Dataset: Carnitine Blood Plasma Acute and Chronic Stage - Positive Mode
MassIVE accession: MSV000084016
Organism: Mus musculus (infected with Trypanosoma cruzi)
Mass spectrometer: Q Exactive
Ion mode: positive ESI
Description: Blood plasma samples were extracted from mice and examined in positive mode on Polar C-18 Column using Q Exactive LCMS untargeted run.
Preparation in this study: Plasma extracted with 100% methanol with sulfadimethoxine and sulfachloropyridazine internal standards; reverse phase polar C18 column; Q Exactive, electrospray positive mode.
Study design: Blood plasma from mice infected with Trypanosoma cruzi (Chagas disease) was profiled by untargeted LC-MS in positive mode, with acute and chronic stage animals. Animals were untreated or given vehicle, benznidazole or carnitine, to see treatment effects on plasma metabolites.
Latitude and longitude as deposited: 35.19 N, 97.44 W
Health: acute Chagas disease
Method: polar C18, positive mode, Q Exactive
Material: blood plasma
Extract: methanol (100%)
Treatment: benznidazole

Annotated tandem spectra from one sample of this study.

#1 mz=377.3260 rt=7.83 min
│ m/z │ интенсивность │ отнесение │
│ 57.0706 │ 10 │ C4H9+ │
│ 65.8979 │ 4 │  │
│ 89.0602 │ 100 │  │
│ 99.1198 │ 4 │  │
│ 107.0708 │ 4 │ C4H11O3+ │
│ 110.1062 │ 5 │  │
│ 121.0286 │ 4 │  │
│ 133.0859 │ 35 │  │
│ 136.9431 │ 4 │  │
│ 151.0967 │ 9 │ C6H15O4+ │
│ 195.1227 │ 100 │ C8H19O5+ │
│ 199.2127 │ 4 │  │
│ 202.1905 │ 4 │  │
Result: Ion C21H45O5+, likely [M+H]+ of C21H44O5; structure open. Class: Organooxygen compounds.
Structure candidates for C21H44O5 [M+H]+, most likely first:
  2-[2-[2-(2-tridecoxyethoxy)ethoxy]ethoxy]ethanol, CCCCCCCCCCCCCOCCOCCOCCOCCO 46%
  2-[2-[2-[2-(11-methyldodecoxy)ethoxy]ethoxy]ethoxy]ethanol, CC(C)CCCCCCCCCCOCCOCCOCCOCCO 3%
  not listed 51%

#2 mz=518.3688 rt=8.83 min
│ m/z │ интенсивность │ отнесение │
│ 55.0549 │ 6 │ C4H7+ │
│ 57.0343 │ 8 │ C3H5O+ │
│ 57.0706 │ 2 │  │
│ 61.0293 │ 1 │  │
│ 67.0550 │ 7 │ C5H7+ │
│ 69.0705 │ 10 │ C5H9+ │
│ 79.0547 │ 2 │  │
│ 81.0704 │ 11 │ C6H9+ │
│ 83.0859 │ 10 │ C6H11+ │
│ 93.0703 │ 1 │  │
│ 95.0860 │ 11 │ C7H11+ │
│ 97.1016 │ 5 │ C7H13+ │
│ 104.1071 │ 2 │  │
│ 107.0859 │ 2 │  │
│ 109.1019 │ 2 │  │
│ 111.1173 │ 2 │  │
│ 117.0545 │ 4 │  │
│ 121.1011 │ 2 │  │
│ 123.1166 │ 2 │  │
│ 135.1167 │ 4 │  │
│ 153.8975 │ 1 │  │
│ 159.0652 │ 100 │ C7H11O4+ │
│ 196.0699 │ 1 │  │
│ 265.2522 │ 6 │ C18H33O+ │
│ 381.2997 │ 50 │ C23H41O4+ │
│ 381.3485 │ 2 │  │
│ 441.3192 │ 2 │  │
│ 459.2504 │ 1 │  │
Result: Ion C27H52NO8+, likely [M+NH4]+ of C27H48O8; structure open.
Structure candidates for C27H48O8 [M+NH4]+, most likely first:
  2,3-diacetyloxypropyl 12-acetyloxyoctadecanoate, CCCCCCC(CCCCCCCCCCC(=O)OCC(COC(C)=O)OC(C)=O)OC(C)=O 45%
  1,3-diacetyloxypropan-2-yl 12-acetyloxyoctadecanoate, CCCCCCC(CCCCCCCCCCC(=O)OC(COC(C)=O)COC(C)=O)OC(C)=O 7%
  CCCCCCCC(CCCCCCCCCC(=O)OCC(COC(C)=O)OC(C)=O)OC(C)=O 6%
  2,3-diacetyloxypropyl 9-acetyloxyoctadecanoate, CCCCCCCCCC(CCCCCCCC(=O)OCC(COC(C)=O)OC(C)=O)OC(C)=O 4%
  1,3-diacetyloxypropan-2-yl 10-acetyloxyoctadecanoate, CCCCCCCCC(CCCCCCCCC(=O)OC(COC(C)=O)COC(C)=O)OC(C)=O 3%
  not listed 35%

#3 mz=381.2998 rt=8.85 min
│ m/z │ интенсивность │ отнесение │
│ 55.0550 │ 32 │ C4H7+ │
│ 57.0342 │ 3 │ C3H5O+ │
│ 57.0706 │ 10 │ C4H9+ │
│ 67.0549 │ 27 │ C5H7+ │
│ 69.0705 │ 43 │ C5H9+ │
│ 71.0860 │ 2 │ C5H11+ │
│ 74.9664 │ 2 │  │
│ 79.0547 │ 9 │ C6H7+ │
│ 81.0704 │ 34 │ C6H9+ │
│ 83.0861 │ 30 │ C6H11+ │
│ 85.1017 │ 2 │ C6H13+ │
│ 93.0701 │ 9 │ C7H9+ │
│ 95.0860 │ 29 │ C7H11+ │
│ 97.1016 │ 20 │ C7H13+ │
│ 107.0857 │ 9 │ C8H11+ │
│ 109.1012 │ 14 │ C8H13+ │
│ 111.1169 │ 3 │ C8H15+ │
│ 121.1015 │ 15 │ C9H13+ │
│ 123.1171 │ 2 │ C9H15+ │
│ 135.1169 │ 11 │ C10H15+ │
│ 149.1328 │ 2 │ C11H17+ │
│ 151.9430 │ 2 │  │
│ 171.0627 │ 7 │  │
│ 235.2831 │ 2 │  │
│ 247.2411 │ 4 │  │
│ 265.2527 │ 18 │ C18H33O+ │
│ 271.1736 │ 2 │  │
│ 381.3002 │ 100 │ C23H41O4+ precursor │
Result: Ion formula C23H41O4+; adduct and structure open.

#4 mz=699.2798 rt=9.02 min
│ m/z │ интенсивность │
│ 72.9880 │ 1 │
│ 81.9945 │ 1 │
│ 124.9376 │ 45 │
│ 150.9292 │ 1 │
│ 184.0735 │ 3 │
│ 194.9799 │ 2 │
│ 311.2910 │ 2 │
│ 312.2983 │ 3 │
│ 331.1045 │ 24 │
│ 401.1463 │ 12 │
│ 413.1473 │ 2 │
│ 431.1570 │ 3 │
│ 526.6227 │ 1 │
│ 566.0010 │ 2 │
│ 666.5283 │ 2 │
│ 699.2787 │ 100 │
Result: Unassigned.

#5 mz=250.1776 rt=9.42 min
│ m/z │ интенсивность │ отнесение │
│ 56.0612 │ 3 │  │
│ 77.0421 │ 4 │  │
│ 81.0708 │ 3 │ C6H9+ │
│ 82.0659 │ 4 │ C5H8N+ │
│ 91.0550 │ 3 │ C7H7+ │
│ 134.0333 │ 4 │  │
│ 182.1323 │ 3 │  │
│ 250.1780 │ 100 │ C13H25NNaO2+ precursor │
Result: Ion formula C13H25NNaO2+; adduct and structure open. Another ion of the same compound would help confirm this.

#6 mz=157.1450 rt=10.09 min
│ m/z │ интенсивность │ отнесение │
│ 55.0550 │ 8 │ C4H7+ │
│ 56.0502 │ 9 │ C3H6N+ │
│ 58.0658 │ 15 │ C3H8N+ (C4H9N3 lost) │
│ 69.0705 │ 18 │ C5H9+ (C2H8N4 lost) │
│ 70.0657 │ 68 │ C4H8N+ (C3H9N3 lost) │
│ 71.0610 │ 8 │ C3H7N2+ (C4H10N2 lost) │
│ 72.0813 │ 29 │ C4H10N+ (C3H7N3 lost) │
│ 74.9380 │ 16 │  │
│ 75.0558 │ 8 │  │
│ 84.0447 │ 8 │  │
│ 85.0764 │ 46 │ C4H9N2+ (C3H8N2 lost) │
│ 86.0605 │ 23 │  │
│ 86.0968 │ 22 │ C5H12N+ (C2H5N3 lost) │
│ 87.0921 │ 39 │ C4H11N2+ (C3H6N2 lost) │
│ 88.0874 │ 20 │ C3H10N3+ (C4H7N lost) │
│ 97.0651 │ 21 │  │
│ 97.0763 │ 51 │ C5H9N2+ (C2H8N2 lost) │
│ 98.0969 │ 9 │ C6H12N+ (CH5N3 lost) │
│ 99.0919 │ 25 │ C5H11N2+ (C2H6N2 lost) │
│ 99.1002 │ 15 │  │
│ 111.0808 │ 9 │  │
│ 111.0919 │ 52 │ C6H11N2+ (CH6N2 lost) │
│ 112.0871 │ 15 │ C5H10N3+ (C2H7N lost) │
│ 114.1028 │ 58 │ C5H12N3+ (C2H5N lost) │
│ 115.9641 │ 43 │  │
│ 129.1021 │ 8 │  │
│ 140.1181 │ 100 │ C7H14N3+ (NH3 lost) │
│ 157.1446 │ 70 │ C7H17N4+ precursor │
Result: Ion formula C7H17N4+; adduct and structure open.

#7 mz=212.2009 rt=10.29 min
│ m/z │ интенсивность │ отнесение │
│ 55.0550 │ 31 │ C4H7+ │
│ 56.0502 │ 9 │ C3H6N+ │
│ 57.0707 │ 12 │ C4H9+ │
│ 58.0658 │ 25 │ C3H8N+ │
│ 59.0611 │ 7 │  │
│ 60.0450 │ 23 │ C2H6NO+ │
│ 69.0705 │ 21 │ C5H9+ │
│ 70.0658 │ 28 │ C4H8N+ │
│ 81.0452 │ 9 │  │
│ 83.0859 │ 26 │ C6H11+ │
│ 85.0768 │ 8 │  │
│ 86.0969 │ 7 │ C5H12N+ │
│ 89.0599 │ 9 │  │
│ 91.0548 │ 22 │ C7H7+ │
│ 94.0654 │ 8 │ C6H8N+ │
│ 95.0854 │ 8 │ C7H11+ │
│ 97.0650 │ 9 │ C6H9O+ │
│ 97.1016 │ 24 │ C7H13+ │
│ 112.0501 │ 9 │  │
│ 119.0602 │ 11 │  │
│ 144.0552 │ 7 │  │
│ 154.1337 │ 8 │  │
│ 170.1901 │ 30 │ C11H24N+ (C2H2O lost) │
│ 171.0658 │ 10 │  │
│ 185.0820 │ 8 │  │
│ 189.0765 │ 8 │  │
│ 195.1601 │ 12 │  │
│ 212.2016 │ 100 │ C13H26NO+ precursor │
Result: Ion formula C13H26NO+; adduct and structure open.
Structure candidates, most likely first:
  N-(3-hydroxyundecan-2-yl)acetamide, CCCCCCCCC(O)C(C)NC(C)=O as [M+H-H2O]+ 8%
  N-undec-10-enylacetamide, C=CCCCCCCCCCNC(C)=O as [M+H]+ 3%
  not listed 89%
